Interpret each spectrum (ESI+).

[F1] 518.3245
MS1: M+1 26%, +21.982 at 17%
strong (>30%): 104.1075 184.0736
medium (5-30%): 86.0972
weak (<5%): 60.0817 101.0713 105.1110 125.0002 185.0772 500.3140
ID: Fragments are those of a lysophosphatidylcholine. Mass fits LPC 18:3, C26H48NO7P, as [M+H]+. Retention 12.8 min. Energy setting: 30.
Fragment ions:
86.0972 C5H12N+
104.1075 C5H14NO+
125.0002 C2H6O4P+
184.0736 C5H15NO4P+

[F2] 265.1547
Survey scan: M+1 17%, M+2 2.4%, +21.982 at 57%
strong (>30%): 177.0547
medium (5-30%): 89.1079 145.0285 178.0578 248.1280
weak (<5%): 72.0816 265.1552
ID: Neutral formula C14H20N2O3 ([M+H]+); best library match Feruloylputrescine, SMILES COc1cc(C=CC(=O)NCCCCN)ccc1O. Belongs to Phenylpropanoids and polyketides > Cinnamic acids and derivatives. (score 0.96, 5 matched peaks). Retention 7.9 min. Energy setting: 30.
Fragment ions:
72.0816 C4H10N+ from *CCCCN
89.1079 C4H13N2+ from *NCCCCN
145.0285 C9H5O2+
177.0547 C10H9O3+ feruloyl acylium
248.1280 C14H18NO3+ (loss of NH3)
265.1552 precursor

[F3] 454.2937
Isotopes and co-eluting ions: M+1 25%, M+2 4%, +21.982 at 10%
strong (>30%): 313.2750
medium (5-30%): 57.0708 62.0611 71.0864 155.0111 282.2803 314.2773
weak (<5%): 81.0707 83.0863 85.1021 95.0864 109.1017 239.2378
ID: Lipid: LPE 16:0 (C21H44NO7P, [M+H]+). Retention 13.6 min. Energy setting: 30.
Fragment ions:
57.0708 C4H9+
62.0611 C2H8NO+
71.0864 C5H11+
85.1021 C6H13+
95.0864 C7H11+
155.0111 C3H8O5P+
282.2803 C18H36NO+
313.2750 C19H37O3+

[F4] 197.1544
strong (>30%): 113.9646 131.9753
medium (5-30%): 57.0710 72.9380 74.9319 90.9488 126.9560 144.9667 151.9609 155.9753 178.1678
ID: Unassigned. Retention 11.5 min. Energy setting: 30.

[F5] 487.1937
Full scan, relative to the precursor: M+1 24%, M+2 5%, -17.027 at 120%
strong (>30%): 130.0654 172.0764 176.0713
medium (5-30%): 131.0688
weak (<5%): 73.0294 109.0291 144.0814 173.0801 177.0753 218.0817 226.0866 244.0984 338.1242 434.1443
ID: Level 3: C21H27NO11 | [M+NH4]+ | O=C(O)Cc1cn(C2OCC(O)C(O)C2OC2OC(CO)C(O)C(O)C2O)c2ccccc12 or isomer. Belongs to Organoheterocyclic compounds / Indoles and derivatives. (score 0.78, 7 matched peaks). Retention 8.2 min. Energy setting: 30.
Fragment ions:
73.0294 C3H5O2+
130.0654 C9H8N+
144.0814 C10H10N+
172.0764 C11H10NO+
176.0713 C10H10NO2+
226.0866 C14H12NO2+
244.0984 C14H14NO3+

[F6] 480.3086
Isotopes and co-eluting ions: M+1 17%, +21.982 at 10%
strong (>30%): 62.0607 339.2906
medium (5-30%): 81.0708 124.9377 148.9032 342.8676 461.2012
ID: [M+H]+ of LPE 18:1, C23H46NO7P (rule-based lipid annotation). Retention 13.8 min. Energy setting: 30.
Fragment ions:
62.0607 C2H8NO+
81.0708 C6H9+
339.2906 C21H39O3+

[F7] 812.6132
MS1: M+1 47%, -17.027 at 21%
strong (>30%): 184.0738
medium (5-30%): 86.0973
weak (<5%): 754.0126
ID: PC 38:3, C46H86NO8P, [M+H]+; phosphatidylcholine by its class-specific fragments. Retention 13.5 min. Energy setting: 30.
Fragment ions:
86.0973 C5H12N+
184.0738 C5H15NO4P+

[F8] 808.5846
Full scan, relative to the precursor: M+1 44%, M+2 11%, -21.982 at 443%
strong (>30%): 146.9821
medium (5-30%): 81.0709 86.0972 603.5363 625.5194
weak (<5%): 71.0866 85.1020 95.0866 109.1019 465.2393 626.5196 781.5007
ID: C44H84NO8P, [M+Na]+: PC 36:2 or an isomer (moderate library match). Compound class: phosphatidylcholine. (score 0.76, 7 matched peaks). Retention 12.6 min. Energy setting: 30.
Fragment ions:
81.0709 C6H9+
86.0972 C5H12N+
95.0866 C7H11+
109.1019 C8H13+
146.9821 C2H5NaO4P+

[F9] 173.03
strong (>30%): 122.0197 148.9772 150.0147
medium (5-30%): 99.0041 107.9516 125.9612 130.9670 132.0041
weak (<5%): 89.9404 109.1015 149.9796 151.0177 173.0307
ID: No confident match or formula. Retention 10.7 min. Energy setting: 30.

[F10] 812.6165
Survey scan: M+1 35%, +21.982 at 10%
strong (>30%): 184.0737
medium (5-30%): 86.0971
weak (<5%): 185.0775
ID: [M+H]+ of PC 38:3, C46H86NO8P (rule-based lipid annotation). Retention 14.1 min. Energy setting: 30.
Fragment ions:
86.0971 C5H12N+
184.0737 C5H15NO4P+

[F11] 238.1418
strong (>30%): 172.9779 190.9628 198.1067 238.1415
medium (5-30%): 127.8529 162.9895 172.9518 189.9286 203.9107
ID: Unassigned. Retention 8.0 min. Energy setting: 30.

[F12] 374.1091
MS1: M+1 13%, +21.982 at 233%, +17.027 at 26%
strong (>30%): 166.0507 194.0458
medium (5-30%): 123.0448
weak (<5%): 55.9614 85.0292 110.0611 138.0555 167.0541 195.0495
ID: Tentative: DIMBOA + O-Hex (C15H19NO10, [M+H]+), ON1C(=O)C(OC2OC(CO)C(O)C(O)C2O)Oc2cc(OC)ccc21, or a close isomer. (Organic oxygen compounds / Organooxygen compounds). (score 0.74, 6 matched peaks). Retention 8.4 min. Energy setting: 30.
Fragment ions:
85.0292 C4H5O2+
110.0611 C6H8NO+
123.0448 C7H7O2+
138.0555 C7H8NO2+
166.0507 C8H8NO3+
194.0458 C9H8NO4+

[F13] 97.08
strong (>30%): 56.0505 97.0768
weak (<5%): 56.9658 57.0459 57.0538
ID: No annotation. Retention 11.4 min. Energy setting: 30.

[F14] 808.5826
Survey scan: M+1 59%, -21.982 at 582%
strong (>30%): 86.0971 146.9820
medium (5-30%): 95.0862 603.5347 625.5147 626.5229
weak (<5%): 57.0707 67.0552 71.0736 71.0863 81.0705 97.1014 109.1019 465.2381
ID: [M+Na]+ of C44H84NO8P. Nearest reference: PC 36:2; the fit is partial. Only the total of carbons and double bonds is known. Belongs to phosphatidylcholine. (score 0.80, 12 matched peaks). Retention 13.4 min. Energy setting: 30.
Fragment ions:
81.0705 C6H9+
86.0971 C5H12N+
95.0862 C7H11+
97.1014 C7H13+
109.1019 C8H13+
146.9820 C2H5NaO4P+

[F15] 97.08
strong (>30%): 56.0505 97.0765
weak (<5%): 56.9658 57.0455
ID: Unassigned. Retention 11.9 min. Energy setting: 30.

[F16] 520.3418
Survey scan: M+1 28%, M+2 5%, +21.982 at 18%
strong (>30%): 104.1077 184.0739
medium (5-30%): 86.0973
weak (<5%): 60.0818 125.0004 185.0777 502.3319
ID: Fragments are those of a lysophosphatidylcholine. Mass fits LPC 18:2, C26H50NO7P, as [M+H]+. Retention 13.4 min. Energy setting: 30.
Fragment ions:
60.0818 C3H10N+
86.0973 C5H12N+
104.1077 C5H14NO+
184.0739 C5H15NO4P+

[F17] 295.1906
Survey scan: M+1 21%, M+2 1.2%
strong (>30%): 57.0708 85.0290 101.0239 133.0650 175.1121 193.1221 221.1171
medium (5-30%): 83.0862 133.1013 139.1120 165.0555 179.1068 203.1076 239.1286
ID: Level 3: C17H26O4 | [M+H]+ | 6-Gingerol or isomer | CCCCCC(O)CC(=O)CCc1ccc(O)c(OC)c1 Alternative with the same formula: COc1ccc(CC(=O)OCCCCCCCCO)cc1. Belongs to Phenols. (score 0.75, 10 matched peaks). Retention 12.9 min. Energy setting: 30.
Fragment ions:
85.0290 C4H5O2+
101.0239 C4H5O3+
139.1120 C9H15O+
165.0555 C9H9O3+
175.1121 C12H15O+
179.1068 C11H15O2+
221.1171 C13H17O3+ (loss of C4H10O)
239.1286 C13H19O4+ (loss of C4H8)

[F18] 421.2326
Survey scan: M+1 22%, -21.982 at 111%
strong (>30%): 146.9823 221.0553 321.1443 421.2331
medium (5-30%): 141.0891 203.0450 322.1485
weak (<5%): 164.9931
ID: Putatively Tri(butoxyethyl)phosphate (C18H39O7P, [M+Na]+): CCCCOCCOP(=O)(OCCOCCCC)OCCOCCCC. Class: Organic acids and derivatives / Organic phosphoric acids and derivatives. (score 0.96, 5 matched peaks). Retention 13.7 min. Energy setting: 30.
Fragment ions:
141.0891 C6H14NaO2+
146.9823 C2H5NaO4P+
203.0450 C6H13NaO4P+
221.0553 C6H15NaO5P+
321.1443 C12H27NaO6P+
421.2331 precursor

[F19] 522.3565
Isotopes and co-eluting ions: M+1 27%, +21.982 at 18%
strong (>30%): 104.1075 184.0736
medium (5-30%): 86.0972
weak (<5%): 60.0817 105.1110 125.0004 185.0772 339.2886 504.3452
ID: Fragments are those of a lysophosphatidylcholine. Mass fits LPC 18:1, C26H52NO7P, as [M+H]+. Double-bond position and branching are not determined. Retention 14.1 min. Energy setting: 30.
Fragment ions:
86.0972 C5H12N+
104.1075 C5H14NO+
184.0736 C5H15NO4P+

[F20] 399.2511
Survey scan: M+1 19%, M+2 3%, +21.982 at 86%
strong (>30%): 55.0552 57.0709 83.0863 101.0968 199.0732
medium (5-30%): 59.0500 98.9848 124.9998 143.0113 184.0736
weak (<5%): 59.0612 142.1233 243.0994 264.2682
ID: C18H39O7P, seen as [M+H]+. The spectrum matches Tri(butoxyethyl)phosphate, CCCCOCCOP(=O)(OCCOCCCC)OCCOCCCC (MSI level 2). Stereochemistry is not determined. Belongs to Organic acids and derivatives / Organic phosphoric acids and derivatives. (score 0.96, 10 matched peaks). Retention 13.8 min. Energy setting: 30.
Fragment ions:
55.0552 C4H7+
57.0709 C4H9+ from *CCCC
59.0500 C3H7O+
83.0863 C6H11+
98.9848 H4O4P+
101.0968 C6H13O+ from *CCOCCCC
124.9998 C2H6O4P+
143.0113 C2H8O5P+
199.0732 C6H16O5P+
243.0994 C8H20O6P+

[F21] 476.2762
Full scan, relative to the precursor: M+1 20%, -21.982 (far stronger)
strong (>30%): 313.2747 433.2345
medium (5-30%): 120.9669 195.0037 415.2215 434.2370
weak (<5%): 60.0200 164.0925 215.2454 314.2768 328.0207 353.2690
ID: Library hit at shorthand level: LPE 16:0 | C21H44NO7P | [M+Na]+. The spectrum gives chain length, not branching or attachment site. Class: lysophosphatidylethanolamine. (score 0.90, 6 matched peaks). Retention 13.6 min. Energy setting: 30.
Fragment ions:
195.0037 C3H9NaO6P+
313.2747 C19H37O3+
353.2690 C19H38NaO4+
433.2345 C19H39NaO7P+ (loss of C2H5N)

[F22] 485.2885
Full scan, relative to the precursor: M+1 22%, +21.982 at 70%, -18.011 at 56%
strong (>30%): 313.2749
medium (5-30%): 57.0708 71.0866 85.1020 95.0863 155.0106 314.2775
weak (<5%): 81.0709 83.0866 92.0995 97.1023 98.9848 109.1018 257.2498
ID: Level 3: C22H45O9P | [M+H]+ | LPG 16:0 or isomer. Compound class: lysophosphatidylglycerol. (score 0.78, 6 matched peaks). Retention 13.7 min. Energy setting: 30.
Fragment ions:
109.1018 C8H13+
155.0106 C3H8O5P+
313.2749 C19H37O3+

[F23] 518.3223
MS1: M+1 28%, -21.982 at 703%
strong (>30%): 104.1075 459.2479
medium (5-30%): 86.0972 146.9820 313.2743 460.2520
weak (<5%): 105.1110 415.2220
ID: C24H50NO7P, seen as [M+Na]+: LPC 16:0. The spectrum gives chain length, not branching or attachment site. Class: lysophosphatidylcholine. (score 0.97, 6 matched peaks). Retention 13.8 min. Energy setting: 30.
Fragment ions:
86.0972 C5H12N+
104.1075 C5H14NO+
146.9820 C2H5NaO4P+
313.2743 C19H37O3+
415.2220 C19H37NaO6P+
459.2479 C21H41NaO7P+ (loss of C3H9N)

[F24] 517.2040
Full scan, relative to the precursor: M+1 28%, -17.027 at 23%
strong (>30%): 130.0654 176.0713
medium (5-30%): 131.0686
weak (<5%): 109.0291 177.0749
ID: [M+NH4]+ of C22H29NO12; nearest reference C(O)C1OC(n2cc(CC(=O)O)c3ccccc32)C(OC2OC(CO)C(O)C(O)C2O)C(O)C1O, or a close isomer. Class: Nucleosides, nucleotides, and analogues > Nucleoside and nucleotide analogues. Retention 7.9 min. Energy setting: 30.
Fragment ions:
109.0291 C6H5O2+
130.0654 C9H8N+
176.0713 C10H10NO2+

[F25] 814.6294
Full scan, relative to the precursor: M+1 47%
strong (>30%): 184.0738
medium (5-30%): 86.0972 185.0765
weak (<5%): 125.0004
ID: PC 38:2, C46H88NO8P, [M+H]+; phosphatidylcholine by its class-specific fragments. Only the total of carbons and double bonds is known. Retention 13.8 min. Energy setting: 30.
Fragment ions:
86.0972 C5H12N+
184.0738 C5H15NO4P+

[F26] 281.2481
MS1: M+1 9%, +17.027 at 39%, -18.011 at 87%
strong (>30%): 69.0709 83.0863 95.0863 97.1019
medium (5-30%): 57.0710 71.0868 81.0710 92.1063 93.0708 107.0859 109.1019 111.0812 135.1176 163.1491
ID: Tentative: FA 18:2 (C18H32O2, [M+H]+). The chain is known only by its carbons and double bonds. Belongs to fatty acid. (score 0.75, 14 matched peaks). Retention 13.9 min. Energy setting: 30.
Fragment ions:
57.0710 C4H9+
69.0709 C5H9+
71.0868 C5H11+
81.0710 C6H9+
83.0863 C6H11+
93.0708 C7H9+
95.0863 C7H11+
97.1019 C7H13+
107.0859 C8H11+
109.1019 C8H13+
111.0812 C7H11O+
135.1176 C10H15+

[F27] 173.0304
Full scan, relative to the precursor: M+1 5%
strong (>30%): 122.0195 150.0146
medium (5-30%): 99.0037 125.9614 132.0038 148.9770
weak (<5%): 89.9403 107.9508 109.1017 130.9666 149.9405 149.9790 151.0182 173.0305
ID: Not annotated. Retention 9.0 min. Energy setting: 30.

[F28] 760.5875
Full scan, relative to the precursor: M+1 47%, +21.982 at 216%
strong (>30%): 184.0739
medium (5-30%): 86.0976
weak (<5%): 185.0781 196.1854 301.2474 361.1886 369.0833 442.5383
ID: [M+H]+ of PC 34:1, C42H82NO8P (rule-based lipid annotation). Retention 12.7 min. Energy setting: 30.
Fragment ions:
86.0976 C5H12N+
184.0739 C5H15NO4P+

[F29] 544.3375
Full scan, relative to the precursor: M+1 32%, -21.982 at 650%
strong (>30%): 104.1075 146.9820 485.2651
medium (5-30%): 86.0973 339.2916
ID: C26H52NO7P, seen as [M+Na]+: LPC 18:1. Compound class: lysophosphatidylcholine. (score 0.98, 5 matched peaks). Retention 14.0 min. Energy setting: 30.
Fragment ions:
86.0973 C5H12N+
104.1075 C5H14NO+
146.9820 C2H5NaO4P+
339.2916 C21H39O3+
485.2651 C23H43NaO7P+ (loss of C3H9N)

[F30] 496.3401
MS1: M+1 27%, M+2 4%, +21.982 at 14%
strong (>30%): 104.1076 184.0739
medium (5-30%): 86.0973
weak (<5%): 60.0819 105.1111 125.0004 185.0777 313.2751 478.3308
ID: Lipid: LPC 16:0 (C24H50NO7P, [M+H]+). Branching and the place of the chain on the backbone are not determined. Retention 13.9 min. Energy setting: 30.
Fragment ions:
86.0973 C5H12N+
104.1076 C5H14NO+
184.0739 C5H15NO4P+
313.2751 C19H37O3+

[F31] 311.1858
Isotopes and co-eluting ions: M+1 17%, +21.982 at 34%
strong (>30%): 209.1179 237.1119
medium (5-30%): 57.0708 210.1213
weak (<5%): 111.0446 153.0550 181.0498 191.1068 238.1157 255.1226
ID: [M+Na]+ of pranolium (C18H26NO2); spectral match. CC(C)[N+](C)(C)CC(O)COc1cccc2ccccc12. Class: Naphthalenes. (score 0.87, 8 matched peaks). Retention 12.3 min. Energy setting: 30.
Fragment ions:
57.0708 C4H9+
111.0446 C6H7O2+
191.1068 C12H15O2+
209.1179 C13H16NNa+•

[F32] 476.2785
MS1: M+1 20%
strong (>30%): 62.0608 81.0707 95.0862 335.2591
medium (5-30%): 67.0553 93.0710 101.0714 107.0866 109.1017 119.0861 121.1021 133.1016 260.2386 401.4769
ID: lysophosphatidylethanolamine; LPE 18:3; C23H42NO7P; [M+H]+. The chain is known only by its carbons and double bonds. Retention 12.7 min. Energy setting: 30.
Fragment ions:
62.0608 C2H8NO+
67.0553 C5H7+
81.0707 C6H9+
93.0710 C7H9+
95.0862 C7H11+
107.0866 C8H11+
109.1017 C8H13+
119.0861 C9H11+
121.1021 C9H13+
133.1016 C10H13+
260.2386 C18H30N+
335.2591 C21H35O3+

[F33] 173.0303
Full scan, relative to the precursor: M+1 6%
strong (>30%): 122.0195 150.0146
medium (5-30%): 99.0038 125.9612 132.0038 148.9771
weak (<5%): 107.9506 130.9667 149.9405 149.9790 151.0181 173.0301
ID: Unknown. Retention 8.2 min. Energy setting: 30.

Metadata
Sample origin: Zea mays
MS platform: Thermo Q Exactive Orbitrap
Sample metadata: time: 16 days after pollination; treatment: control temperature (normal day / normal night); method: positive mode; material: Maize kernel; chromatography: Reversed phase; ACE Excel 2 C18-PFP (100 x 2.1mm, 2um)
Dataset: 2014 Biotron Experiment Metabolites
